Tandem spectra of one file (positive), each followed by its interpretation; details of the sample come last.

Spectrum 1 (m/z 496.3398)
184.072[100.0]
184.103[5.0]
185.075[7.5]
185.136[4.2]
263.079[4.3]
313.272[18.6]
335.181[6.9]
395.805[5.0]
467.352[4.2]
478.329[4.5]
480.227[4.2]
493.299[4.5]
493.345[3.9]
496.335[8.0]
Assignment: The ion is C24H51NO7P+. Confidence 0.99. RT = 6.5 min

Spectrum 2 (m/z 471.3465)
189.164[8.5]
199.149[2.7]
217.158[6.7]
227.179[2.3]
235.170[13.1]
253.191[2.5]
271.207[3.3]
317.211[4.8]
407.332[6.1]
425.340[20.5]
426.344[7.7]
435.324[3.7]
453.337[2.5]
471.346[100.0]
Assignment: The ion is C30H47O4+. Confidence 1.00. RT = 6.7 min

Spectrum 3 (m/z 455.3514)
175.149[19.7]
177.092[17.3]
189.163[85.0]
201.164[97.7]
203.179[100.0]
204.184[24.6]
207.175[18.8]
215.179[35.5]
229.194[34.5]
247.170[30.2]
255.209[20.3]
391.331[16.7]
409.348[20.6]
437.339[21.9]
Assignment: The ion is C30H47O3+. Confidence 1.00. RT = 7.6 min

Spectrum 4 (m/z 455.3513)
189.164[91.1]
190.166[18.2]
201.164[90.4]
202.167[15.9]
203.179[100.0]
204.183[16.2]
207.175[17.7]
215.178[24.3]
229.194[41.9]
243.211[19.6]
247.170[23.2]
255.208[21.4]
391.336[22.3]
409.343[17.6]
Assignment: The ion is C30H47O3+. Confidence 1.00. RT = 7.6 min

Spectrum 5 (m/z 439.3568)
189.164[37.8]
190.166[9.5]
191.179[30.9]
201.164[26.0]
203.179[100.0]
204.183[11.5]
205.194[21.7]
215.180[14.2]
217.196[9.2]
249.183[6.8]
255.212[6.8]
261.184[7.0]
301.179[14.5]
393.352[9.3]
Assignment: The ion is C30H47O2+. Confidence 1.00. RT = 7.9 min

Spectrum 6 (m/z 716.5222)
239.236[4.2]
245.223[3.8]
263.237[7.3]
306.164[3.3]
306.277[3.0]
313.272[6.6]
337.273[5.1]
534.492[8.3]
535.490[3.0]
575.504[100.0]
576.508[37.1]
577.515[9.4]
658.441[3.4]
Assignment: Fragments are those of a phosphatidylethanolamine. Mass fits PE 34:2, C39H74NO8P, as [M+H]+. RT = 8.5 min

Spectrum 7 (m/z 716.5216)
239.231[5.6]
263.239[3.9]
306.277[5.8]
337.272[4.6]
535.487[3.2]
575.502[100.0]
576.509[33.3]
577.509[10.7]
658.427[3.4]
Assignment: phosphatidylethanolamine; PE 34:2; C39H74NO8P; [M+H]+. RT = 8.6 min

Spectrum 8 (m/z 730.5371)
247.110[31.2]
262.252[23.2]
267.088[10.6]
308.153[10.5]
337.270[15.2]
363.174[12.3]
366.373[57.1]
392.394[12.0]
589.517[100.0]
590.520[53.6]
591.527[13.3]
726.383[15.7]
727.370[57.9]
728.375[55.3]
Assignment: Lipid: PE 35:2 (C40H76NO8P, [M+H]+). Only the total of carbons and double bonds is known. RT = 9.8 min

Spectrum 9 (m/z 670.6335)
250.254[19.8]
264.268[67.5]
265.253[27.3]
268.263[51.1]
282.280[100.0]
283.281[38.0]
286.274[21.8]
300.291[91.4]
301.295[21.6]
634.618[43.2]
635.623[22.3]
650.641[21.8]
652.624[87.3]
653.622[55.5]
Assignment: Ion C41H84NO5+, likely [M+H]+ of C41H83NO5; structure open. Confidence 0.93. RT = 10.7 min

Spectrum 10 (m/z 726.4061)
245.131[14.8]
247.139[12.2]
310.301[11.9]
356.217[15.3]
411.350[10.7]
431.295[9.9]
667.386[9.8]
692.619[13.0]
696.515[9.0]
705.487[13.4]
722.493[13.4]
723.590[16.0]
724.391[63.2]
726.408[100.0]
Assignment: Ion C40H50F2N9O2+; neutral C40H49F2N9O2, RDBE 20; structure open. RT = 11.7 min

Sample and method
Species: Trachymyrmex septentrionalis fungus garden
MS platform: maXis
Sample: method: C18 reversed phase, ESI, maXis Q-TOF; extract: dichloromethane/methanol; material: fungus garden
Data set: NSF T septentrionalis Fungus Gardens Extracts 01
